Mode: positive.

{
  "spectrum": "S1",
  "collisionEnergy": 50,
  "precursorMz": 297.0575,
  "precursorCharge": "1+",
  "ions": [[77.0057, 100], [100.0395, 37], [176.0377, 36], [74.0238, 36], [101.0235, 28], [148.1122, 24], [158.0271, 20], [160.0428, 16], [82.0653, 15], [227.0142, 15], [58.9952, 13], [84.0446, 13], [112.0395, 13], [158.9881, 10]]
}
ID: C9H17N2O5S2+; most likely C9H16N2O5S2 as [M+H]+. No structure assigned.
Candidates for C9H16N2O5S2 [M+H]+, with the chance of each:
NC(CSSCCNC(=O)CCC(=O)O)C(=O)O (in silico), p=10%
none of these, p=90%

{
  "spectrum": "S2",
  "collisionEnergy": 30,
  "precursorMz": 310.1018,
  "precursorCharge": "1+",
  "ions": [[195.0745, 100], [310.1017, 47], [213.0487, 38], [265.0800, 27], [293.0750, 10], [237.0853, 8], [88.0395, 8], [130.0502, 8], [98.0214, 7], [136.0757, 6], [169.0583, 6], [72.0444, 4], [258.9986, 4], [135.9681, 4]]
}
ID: C11H17N3NaO6+; most likely C11H17N3O6 as [M+Na]+. No structure assigned.

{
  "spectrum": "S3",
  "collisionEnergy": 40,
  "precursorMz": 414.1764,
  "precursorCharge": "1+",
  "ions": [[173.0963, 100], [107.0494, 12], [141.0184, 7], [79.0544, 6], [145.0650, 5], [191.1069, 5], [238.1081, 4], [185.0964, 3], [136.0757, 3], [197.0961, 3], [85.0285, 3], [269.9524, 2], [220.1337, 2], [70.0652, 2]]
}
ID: C19H28NO9+; most likely C19H24O9 as [M+NH4]+. No structure assigned.

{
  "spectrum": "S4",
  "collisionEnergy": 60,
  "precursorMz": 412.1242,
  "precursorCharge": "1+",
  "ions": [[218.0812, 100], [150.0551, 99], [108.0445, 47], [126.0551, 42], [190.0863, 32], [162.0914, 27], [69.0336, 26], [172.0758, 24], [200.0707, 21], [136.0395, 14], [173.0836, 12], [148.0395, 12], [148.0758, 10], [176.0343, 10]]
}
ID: The ion is C18H22NO10+.

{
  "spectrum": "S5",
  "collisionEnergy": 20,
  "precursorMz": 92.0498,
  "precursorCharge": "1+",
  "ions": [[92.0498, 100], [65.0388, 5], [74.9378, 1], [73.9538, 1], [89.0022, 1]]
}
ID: The ion is C6H6N+. Possibly formed in the source.

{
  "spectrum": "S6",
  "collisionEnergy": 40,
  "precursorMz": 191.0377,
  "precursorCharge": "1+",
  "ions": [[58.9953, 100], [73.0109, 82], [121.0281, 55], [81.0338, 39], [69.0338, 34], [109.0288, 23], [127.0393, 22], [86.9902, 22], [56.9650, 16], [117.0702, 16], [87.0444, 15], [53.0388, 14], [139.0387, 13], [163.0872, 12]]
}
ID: The ion is C7H11O4S+. Another ion of the same compound would help confirm this.

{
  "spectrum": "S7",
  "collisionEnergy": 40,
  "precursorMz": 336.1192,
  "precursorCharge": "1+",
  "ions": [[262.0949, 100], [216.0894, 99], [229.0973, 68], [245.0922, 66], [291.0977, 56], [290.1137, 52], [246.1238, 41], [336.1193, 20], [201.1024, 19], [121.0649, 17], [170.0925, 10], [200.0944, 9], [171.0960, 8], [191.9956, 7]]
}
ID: C15H18N3O6+; most likely C15H17N3O6 as [M+H]+. No structure assigned.

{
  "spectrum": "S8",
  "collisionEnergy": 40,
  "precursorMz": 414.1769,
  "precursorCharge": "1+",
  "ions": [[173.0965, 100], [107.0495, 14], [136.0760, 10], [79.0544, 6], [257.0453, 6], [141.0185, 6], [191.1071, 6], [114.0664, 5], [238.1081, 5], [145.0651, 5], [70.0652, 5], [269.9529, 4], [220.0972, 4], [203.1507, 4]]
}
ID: C19H28NO9+; most likely C19H24O9 as [M+NH4]+. No structure assigned.

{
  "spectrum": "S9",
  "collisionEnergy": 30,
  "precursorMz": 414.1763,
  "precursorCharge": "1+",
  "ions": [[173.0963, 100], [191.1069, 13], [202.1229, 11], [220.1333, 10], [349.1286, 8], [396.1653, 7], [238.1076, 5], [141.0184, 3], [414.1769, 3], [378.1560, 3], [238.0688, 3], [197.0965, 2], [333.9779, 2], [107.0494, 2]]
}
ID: The ion is C19H28NO9+.

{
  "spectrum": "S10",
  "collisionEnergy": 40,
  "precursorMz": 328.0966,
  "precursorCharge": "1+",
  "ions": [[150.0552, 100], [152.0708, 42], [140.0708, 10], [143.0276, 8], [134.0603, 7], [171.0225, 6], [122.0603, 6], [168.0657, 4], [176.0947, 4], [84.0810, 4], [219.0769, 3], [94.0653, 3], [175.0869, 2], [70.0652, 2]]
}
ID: The ion is C13H18N3O5S+.

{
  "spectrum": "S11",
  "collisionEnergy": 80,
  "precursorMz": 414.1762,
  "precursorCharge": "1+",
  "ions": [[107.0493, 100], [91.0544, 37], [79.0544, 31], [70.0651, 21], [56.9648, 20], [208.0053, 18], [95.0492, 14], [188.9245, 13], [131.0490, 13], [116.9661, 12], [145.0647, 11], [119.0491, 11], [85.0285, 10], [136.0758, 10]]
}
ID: The ion is C19H28NO9+.

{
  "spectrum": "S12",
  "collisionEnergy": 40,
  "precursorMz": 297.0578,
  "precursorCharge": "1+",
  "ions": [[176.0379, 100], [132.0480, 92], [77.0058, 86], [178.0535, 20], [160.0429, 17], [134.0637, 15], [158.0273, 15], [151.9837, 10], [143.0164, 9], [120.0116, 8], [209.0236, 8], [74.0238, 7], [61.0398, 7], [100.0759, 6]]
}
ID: C9H17N2O5S2+; most likely C9H16N2O5S2 as [M+H]+. No structure assigned. Class: Carboxylic acids and derivatives.

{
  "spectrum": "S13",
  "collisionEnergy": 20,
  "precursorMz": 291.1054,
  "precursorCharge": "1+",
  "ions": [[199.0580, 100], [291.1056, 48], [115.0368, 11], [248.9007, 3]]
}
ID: C10H20NaO8+; most likely C10H20O8 as [M+Na]+. No structure assigned.
Candidates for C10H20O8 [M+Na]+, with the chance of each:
COC1C(O)C(CO)OC(OCC(O)CO)C1O, p=19%
COC1C(CO)OC(OCC(O)CO)C(O)C1O, p=6%
COC1C(OCC(O)CO)OC(CO)C(O)C1O, p=6%
COCC1OC(OCC(O)CO)C(O)C(O)C1O (in silico), p=3%
none of these, p=66%

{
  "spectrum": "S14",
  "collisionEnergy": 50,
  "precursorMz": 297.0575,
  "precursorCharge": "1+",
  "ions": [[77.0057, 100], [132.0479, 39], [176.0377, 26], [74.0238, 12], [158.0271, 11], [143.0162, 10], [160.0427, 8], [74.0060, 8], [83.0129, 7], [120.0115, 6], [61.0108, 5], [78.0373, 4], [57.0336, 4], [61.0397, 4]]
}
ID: C9H17N2O5S2+; most likely C9H16N2O5S2 as [M+H]+. No structure assigned. Class: Carboxylic acids and derivatives.

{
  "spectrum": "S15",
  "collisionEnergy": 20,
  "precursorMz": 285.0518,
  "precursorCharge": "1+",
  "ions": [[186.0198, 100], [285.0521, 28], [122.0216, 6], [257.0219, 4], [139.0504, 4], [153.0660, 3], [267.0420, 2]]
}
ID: C9H14N2NaO5S+; most likely C9H14N2O5S as [M+Na]+. No structure assigned.

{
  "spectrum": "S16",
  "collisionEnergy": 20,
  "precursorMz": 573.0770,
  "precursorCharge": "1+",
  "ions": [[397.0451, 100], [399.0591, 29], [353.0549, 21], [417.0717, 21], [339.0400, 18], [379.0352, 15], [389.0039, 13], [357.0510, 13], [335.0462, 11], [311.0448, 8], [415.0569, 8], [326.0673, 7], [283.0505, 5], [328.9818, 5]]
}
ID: Level 4: C21H13FN8O11 | [M+H]+.

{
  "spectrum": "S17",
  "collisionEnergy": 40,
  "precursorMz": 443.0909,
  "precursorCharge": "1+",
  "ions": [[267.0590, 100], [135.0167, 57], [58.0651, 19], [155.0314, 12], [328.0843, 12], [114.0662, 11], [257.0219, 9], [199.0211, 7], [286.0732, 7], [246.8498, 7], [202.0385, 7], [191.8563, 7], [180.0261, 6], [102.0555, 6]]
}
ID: C15H20N2NaO12+; most likely C15H20N2O12 as [M+Na]+. No structure assigned.

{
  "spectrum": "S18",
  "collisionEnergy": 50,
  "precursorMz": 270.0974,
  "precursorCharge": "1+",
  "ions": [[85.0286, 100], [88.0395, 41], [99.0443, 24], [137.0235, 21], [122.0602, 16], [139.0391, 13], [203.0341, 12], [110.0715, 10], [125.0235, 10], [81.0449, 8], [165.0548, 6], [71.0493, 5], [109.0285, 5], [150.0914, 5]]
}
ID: The ion is C12H16NO6+.

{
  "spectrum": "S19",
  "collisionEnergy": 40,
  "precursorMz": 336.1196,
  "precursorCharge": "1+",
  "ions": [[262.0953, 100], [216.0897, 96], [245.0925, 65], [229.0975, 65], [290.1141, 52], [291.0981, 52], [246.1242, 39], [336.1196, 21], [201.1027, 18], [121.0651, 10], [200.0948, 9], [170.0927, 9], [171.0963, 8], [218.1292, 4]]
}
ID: C15H18N3O6+; most likely C15H17N3O6 as [M+H]+. No structure assigned.

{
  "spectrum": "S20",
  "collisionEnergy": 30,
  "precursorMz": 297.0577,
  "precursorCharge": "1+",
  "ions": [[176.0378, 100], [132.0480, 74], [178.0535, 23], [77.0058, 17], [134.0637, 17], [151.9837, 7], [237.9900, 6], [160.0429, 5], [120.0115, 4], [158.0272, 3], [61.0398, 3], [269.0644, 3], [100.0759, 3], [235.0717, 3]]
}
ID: C9H17N2O5S2+; most likely C9H16N2O5S2 as [M+H]+. No structure assigned.

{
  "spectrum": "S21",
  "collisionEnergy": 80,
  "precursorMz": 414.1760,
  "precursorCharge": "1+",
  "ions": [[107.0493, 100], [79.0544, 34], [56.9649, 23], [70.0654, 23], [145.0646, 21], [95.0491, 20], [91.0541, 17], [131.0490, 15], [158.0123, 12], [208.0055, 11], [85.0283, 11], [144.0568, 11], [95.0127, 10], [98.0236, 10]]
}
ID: The ion is C19H28NO9+.

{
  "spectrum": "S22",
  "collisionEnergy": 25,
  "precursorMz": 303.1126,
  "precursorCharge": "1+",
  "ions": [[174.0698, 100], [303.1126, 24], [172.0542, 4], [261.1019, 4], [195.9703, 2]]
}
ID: The ion is C11H19N4O4S+.

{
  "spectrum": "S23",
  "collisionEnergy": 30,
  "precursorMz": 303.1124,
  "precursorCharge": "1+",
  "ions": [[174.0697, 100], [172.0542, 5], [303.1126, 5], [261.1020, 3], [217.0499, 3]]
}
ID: The ion is C11H19N4O4S+.

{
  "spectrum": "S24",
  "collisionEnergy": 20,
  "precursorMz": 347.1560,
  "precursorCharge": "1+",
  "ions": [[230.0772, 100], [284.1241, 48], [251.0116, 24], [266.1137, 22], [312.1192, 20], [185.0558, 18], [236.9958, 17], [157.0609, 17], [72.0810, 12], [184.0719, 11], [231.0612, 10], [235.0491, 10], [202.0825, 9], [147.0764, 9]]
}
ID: C13H23N4O7+; most likely C13H22N4O7 as [M+H]+. No structure assigned.

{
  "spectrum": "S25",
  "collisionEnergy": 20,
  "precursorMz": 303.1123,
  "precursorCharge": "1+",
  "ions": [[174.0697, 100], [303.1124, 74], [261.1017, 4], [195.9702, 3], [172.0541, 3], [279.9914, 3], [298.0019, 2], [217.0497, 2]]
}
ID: The ion is C11H19N4O4S+.

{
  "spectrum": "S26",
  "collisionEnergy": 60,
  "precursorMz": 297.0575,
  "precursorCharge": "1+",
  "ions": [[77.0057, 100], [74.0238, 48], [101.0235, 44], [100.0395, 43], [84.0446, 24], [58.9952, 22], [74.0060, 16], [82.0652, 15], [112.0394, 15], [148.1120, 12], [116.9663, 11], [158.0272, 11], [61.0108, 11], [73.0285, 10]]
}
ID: C9H17N2O5S2+; most likely C9H16N2O5S2 as [M+H]+. No structure assigned.
Candidates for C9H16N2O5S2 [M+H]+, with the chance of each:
NC(CSSCCNC(=O)CCC(=O)O)C(=O)O (in silico), p=10%
none of these, p=90%

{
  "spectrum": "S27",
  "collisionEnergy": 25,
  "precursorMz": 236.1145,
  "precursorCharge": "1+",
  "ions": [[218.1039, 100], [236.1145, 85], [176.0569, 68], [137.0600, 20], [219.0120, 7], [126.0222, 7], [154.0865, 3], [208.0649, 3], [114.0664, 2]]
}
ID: C10H14N5O2+; most likely C10H13N5O2 as [M+H]+. No structure assigned.

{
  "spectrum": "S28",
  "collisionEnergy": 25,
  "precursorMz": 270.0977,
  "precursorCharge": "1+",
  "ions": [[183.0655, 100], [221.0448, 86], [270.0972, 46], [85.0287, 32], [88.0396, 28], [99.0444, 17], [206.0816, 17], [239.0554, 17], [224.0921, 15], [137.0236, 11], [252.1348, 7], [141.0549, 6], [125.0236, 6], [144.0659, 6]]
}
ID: C12H16NO6+; most likely C12H15NO6 as [M+H]+. No structure assigned. Class: Carboxylic acids and derivatives.

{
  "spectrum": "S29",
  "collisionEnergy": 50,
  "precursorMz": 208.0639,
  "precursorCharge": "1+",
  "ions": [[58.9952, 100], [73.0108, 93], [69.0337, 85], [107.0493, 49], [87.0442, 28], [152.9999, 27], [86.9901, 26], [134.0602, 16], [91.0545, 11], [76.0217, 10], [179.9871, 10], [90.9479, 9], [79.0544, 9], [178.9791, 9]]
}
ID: C7H14NO4S+; most likely C7H13NO4S as [M+H]+. No structure assigned.

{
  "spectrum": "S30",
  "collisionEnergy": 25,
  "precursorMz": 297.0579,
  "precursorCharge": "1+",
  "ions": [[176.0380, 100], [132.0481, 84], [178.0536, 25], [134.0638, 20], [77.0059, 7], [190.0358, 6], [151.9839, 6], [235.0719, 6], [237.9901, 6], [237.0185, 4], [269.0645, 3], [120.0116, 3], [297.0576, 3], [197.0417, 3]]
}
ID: C9H17N2O5S2+; most likely C9H16N2O5S2 as [M+H]+. No structure assigned.

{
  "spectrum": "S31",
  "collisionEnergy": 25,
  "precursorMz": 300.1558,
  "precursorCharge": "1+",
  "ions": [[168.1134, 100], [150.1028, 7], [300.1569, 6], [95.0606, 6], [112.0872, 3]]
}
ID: C13H22N3O5+; most likely C13H21N3O5 as [M+H]+. No structure assigned.
Candidates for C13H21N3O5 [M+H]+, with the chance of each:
CCC(=O)NCCc1cn(C2OC(CO)C(O)C2O)cn1, p=35%
none of these, p=65%

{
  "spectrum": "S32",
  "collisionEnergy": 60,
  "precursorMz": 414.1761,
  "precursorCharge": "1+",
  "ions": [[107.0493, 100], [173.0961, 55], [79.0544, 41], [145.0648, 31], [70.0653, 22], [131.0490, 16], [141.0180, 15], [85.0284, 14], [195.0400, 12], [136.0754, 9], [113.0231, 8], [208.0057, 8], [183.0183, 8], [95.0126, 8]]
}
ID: The ion is C19H28NO9+.

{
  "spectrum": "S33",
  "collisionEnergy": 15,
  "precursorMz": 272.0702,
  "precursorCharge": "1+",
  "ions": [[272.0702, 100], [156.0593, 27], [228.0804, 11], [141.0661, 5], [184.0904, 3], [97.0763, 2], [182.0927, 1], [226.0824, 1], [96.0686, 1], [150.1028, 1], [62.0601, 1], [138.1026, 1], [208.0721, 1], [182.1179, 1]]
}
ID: Tentative composition C10H14N3O4S+.

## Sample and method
Species named by the depositors: Homo sapiens
Dataset: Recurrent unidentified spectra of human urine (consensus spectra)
